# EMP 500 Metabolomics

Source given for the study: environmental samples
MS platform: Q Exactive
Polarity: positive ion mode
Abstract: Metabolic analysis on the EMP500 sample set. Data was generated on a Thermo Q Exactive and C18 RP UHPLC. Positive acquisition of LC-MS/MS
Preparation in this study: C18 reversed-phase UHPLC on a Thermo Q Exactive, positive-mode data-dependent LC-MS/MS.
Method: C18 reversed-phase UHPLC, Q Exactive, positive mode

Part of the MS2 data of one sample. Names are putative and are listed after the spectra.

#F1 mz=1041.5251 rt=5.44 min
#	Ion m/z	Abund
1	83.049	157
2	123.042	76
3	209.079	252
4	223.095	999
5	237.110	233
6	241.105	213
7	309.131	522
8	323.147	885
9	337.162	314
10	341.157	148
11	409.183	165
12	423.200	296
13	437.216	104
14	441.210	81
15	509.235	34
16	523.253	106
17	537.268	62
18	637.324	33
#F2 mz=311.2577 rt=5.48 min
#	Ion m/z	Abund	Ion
1	55.055	133	C4H7+
2	57.070	446	C4H9+
3	67.055	504	C5H7+
4	69.070	466	C5H9+
5	71.086	134	C5H11+
6	81.070	916	C6H9+
7	83.086	235	C6H11+
8	93.070	271	C7H9+
9	95.086	999	C7H11+
10	97.101	218	C7H13+
11	107.086	256	C8H11+
12	109.101	622	C8H13+
13	121.101	294	C9H13+
14	123.117	312	C9H15+
15	127.112	170	C8H15O+
16	135.117	274	C10H15+
17	139.112	361	C9H15O+
18	149.133	140	C11H17+
19	169.123	466	C10H17O2+
20	261.222	136	C18H29O+ (loss of CH6O2)
21	270.279	211
22	279.232	745	C18H31O2+ (loss of CH4O)
#F3 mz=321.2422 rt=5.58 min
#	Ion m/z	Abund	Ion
1	67.055	40	C5H7+
2	69.070	56	C5H9+
3	81.070	110	C6H9+
4	93.070	48	C7H9+
5	95.086	101	C7H11+
6	107.086	53	C8H11+
7	109.065	117	C7H9O+
8	109.101	47	C8H13+
9	119.086	44	C9H11+
10	121.102	64	C9H13+
11	123.081	123	C8H11O+
12	123.117	44	C9H15+
13	133.101	46	C10H13+
14	135.081	26	C9H11O+
15	151.112	337	C10H15O+
16	165.128	81	C11H17O+
17	179.143	228	C12H19O+
18	265.180	110	C16H25O3+ (loss of C4H8)
19	289.217	54
20	299.062	88
21	303.231	38
22	321.243	999	precursor
#F4 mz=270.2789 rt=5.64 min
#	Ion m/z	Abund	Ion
1	57.070	138	C4H9+
2	69.070	10	C5H9+
3	71.086	107	C5H11+
4	80.948	7
5	81.070	10	C6H9+
6	83.086	7	C6H11+
7	85.101	56	C6H13+
8	95.086	9	C7H11+
9	109.101	7	C8H13+
10	121.102	6	C9H13+
11	123.117	6	C9H15+
12	126.856	5
13	135.117	6	C10H15+
14	270.279	999	precursor
#F5 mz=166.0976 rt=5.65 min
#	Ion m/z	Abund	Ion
1	83.061	110	C4H7N2+ (loss of C4H5NO)
2	84.045	67	C4H6NO+ (loss of C4H6N2)
3	124.087	999	C6H10N3+ (loss of C2H2O)
4	125.071	81	C6H9N2O+ (loss of C2H3N)
5	125.082	99
6	148.087	101	C8H10N3+ (loss of H2O)
7	149.072	46	C8H9N2O+ (loss of NH3)
8	166.098	480	precursor
#F6 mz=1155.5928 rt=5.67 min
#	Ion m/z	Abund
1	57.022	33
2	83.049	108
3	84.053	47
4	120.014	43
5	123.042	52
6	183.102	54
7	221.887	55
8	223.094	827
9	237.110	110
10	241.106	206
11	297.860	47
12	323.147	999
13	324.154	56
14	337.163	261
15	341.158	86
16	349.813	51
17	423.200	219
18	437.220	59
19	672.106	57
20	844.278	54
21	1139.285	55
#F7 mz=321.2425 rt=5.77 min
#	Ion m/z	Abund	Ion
1	69.070	49	C5H9+
2	71.049	21	C4H7O+
3	71.086	25	C5H11+
4	80.948	43
5	81.070	59	C6H9+
6	93.070	49	C7H9+
7	95.086	96	C7H11+
8	107.086	19	C8H11+
9	109.065	31	C7H9O+
10	109.101	33	C8H13+
11	121.101	32	C9H13+
12	123.081	123	C8H11O+
13	135.117	27	C10H15+
14	137.096	19	C9H13O+
15	139.112	18	C9H15O+
16	147.117	18	C11H15+
17	151.112	375	C10H15O+
18	165.128	29	C11H17O+
19	179.143	342	C12H19O+
20	265.180	111	C16H25O3+ (loss of C4H8)
21	303.232	69	C20H31O2+ (loss of H2O)
22	321.242	999	precursor
#F8 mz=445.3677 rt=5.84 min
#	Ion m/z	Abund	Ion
1	57.070	144	C4H9+
2	69.070	189	C5H9+
3	81.070	223	C6H9+
4	83.086	176	C6H11+
5	93.070	70	C7H9+
6	95.085	265	C7H11+
7	97.101	79	C7H13+
8	105.070	56	C8H9+
9	107.086	188	C8H11+
10	109.102	223	C8H13+
11	119.086	131	C9H11+
12	121.101	149	C9H13+
13	123.117	179	C9H15+
14	133.102	85	C10H13+
15	135.117	153	C10H15+
16	137.133	51	C10H17+
17	149.133	141	C11H17+
18	161.133	56	C12H17+
19	163.149	140	C12H19+
20	175.149	76	C13H19+
21	177.164	71	C13H21+
22	445.366	999	precursor
#F9 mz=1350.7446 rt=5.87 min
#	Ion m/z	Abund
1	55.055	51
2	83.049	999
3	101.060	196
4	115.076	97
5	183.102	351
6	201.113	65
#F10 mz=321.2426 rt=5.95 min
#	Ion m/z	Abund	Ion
1	55.055	17
2	57.070	21	C4H9+
3	69.070	52	C5H9+
4	71.086	20
5	81.070	55	C6H9+
6	93.070	17
7	95.086	68	C7H11+
8	107.086	26	C8H11+
9	109.102	19
10	119.086	18
11	121.101	30	C9H13+
12	123.081	134	C8H11O+
13	133.101	20
14	137.096	29	C9H13O+
15	149.096	22	C10H13O+
16	151.112	503	C10H15O+
17	152.116	21
18	179.143	349	C12H19O+
19	265.179	76	C16H25O3+ (loss of C4H8)
20	275.236	19
21	303.232	28	C20H31O2+ (loss of H2O)
22	321.242	999	precursor
#F11 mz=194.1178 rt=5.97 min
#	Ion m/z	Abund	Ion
1	58.066	177	C3H8N+
2	89.060	57
3	107.049	32	C7H7O+ (loss of C4H9NO)
4	126.066	33
5	135.044	610	C8H7O2+ (loss of C3H9N)
6	135.092	46
7	135.116	36	C10H15+ (loss of CHNO2)
8	136.086	34
9	152.082	34
10	152.118	35
11	176.081	30
12	194.117	999	precursor
#F12 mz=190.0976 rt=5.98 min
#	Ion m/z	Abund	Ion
1	60.081	19
2	66.034	80	C4H4N+
3	73.029	131
4	84.045	196	C4H6NO+
5	107.061	426	C6H7N2+ (loss of C4H5NO)
6	118.086	82
7	121.966	26
8	125.071	387	C6H9N2O+ (loss of C4H3N)
9	148.087	158	C8H10N3+ (loss of C2H2O)
10	149.071	23	C8H9N2O+ (loss of C2H3N)
11	149.082	45
12	150.054	41
13	150.065	14
14	172.086	47	C10H10N3+ (loss of H2O)
15	173.082	20
16	190.096	999	precursor

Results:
F1 (1041.5251): Unassigned.
F2 (311.2577): The ion is C19H35O3+. Class: Fatty Acyls.
F3 (321.2422): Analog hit: FA 18:3;O | [M+H-H2O]+ | delta +44.0262 | +C2H4O. (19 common, 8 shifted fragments) That gives C20H33O3+. The scaffold is a hypothesis.
F4 (270.2789): The ion is C17H36NO+.
F5 (166.0976): Ion C8H12N3O+, likely [M+H]+ of C8H11N3O; structure open. Confidence 0.88.
Candidates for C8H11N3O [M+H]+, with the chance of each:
N-(2,5-dimethylpyrimidin-4-yl)acetamide, CC(=O)Nc1nc(C)ncc1C (in silico): 0.09
CC(=O)Nc1cnc(C)nc1C (in silico): 0.04
CC(=O)Nc1nc(C)cnc1C (in silico): 0.04
none of these: 0.83
F6 (1155.5928): No annotation.
F7 (321.2425): The ion is C20H33O3+.
F8 (445.3677): Best ion formula, uncertain: C29H49O3+.
F9 (1350.7446): No annotation.
F10 (321.2426): The ion is C20H33O3+.
F11 (194.1178): The ion is C11H16NO2+.
Candidates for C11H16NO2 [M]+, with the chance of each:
(4-carboxyphenyl)methyl-trimethylazanium, C[N+](C)(C)Cc1ccc(C(=O)O)cc1: 0.41
none of these: 0.59
F12 (190.0976): The ion is C10H12N3O+. Confidence 1.00.
